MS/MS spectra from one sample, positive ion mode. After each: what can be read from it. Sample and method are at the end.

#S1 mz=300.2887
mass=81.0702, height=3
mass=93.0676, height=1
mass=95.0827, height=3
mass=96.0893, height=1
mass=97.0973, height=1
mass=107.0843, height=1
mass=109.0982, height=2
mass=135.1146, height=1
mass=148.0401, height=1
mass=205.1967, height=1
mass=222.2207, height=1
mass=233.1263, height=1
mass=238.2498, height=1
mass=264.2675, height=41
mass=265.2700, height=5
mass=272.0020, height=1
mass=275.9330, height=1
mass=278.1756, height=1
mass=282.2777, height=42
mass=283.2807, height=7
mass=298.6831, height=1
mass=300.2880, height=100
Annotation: C18H38NO2+; most likely C18H37NO2 as [M+H]+. No structure assigned. RT 372 s.
Peak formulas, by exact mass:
- 300.2880 precursor
- 282.2777 C18H36NO+ (H2O lost)
- 264.2675 C18H34N+ (2 H2O lost)
- 81.0702 C6H9+

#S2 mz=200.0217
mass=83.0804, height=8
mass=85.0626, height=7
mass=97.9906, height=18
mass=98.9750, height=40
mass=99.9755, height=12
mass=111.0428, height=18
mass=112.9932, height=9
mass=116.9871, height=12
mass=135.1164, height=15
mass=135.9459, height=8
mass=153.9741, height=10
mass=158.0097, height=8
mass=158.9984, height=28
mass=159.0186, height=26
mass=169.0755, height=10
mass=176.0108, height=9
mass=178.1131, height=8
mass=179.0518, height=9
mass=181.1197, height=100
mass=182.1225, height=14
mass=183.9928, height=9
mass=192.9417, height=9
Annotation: Unknown. RT 376 s.

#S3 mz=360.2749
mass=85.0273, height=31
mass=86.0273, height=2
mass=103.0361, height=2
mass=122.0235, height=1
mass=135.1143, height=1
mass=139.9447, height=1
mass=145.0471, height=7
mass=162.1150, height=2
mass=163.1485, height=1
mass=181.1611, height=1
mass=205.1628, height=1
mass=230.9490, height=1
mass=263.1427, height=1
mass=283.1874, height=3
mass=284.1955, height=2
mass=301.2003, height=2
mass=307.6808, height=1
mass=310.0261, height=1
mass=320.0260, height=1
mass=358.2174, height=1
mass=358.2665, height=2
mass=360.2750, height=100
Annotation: [M+H]+ of CAR 12:0;O, C19H37NO5 (rule-based lipid annotation). The places of the oxygens and of any double bond are not determined. RT 379 s.
Peak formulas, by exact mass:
- 360.2750 precursor
- 301.2003 C16H29O5+ (C3H9N lost)
- 283.1874 C16H27O4+ (C3H11NO lost)
- 85.0273 C4H5O2+

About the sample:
Organism or sample type: Mus musculus
Instrument: maXis
Preparation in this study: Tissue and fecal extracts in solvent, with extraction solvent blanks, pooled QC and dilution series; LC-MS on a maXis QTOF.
Project: CalTech murine model autism study
MassIVE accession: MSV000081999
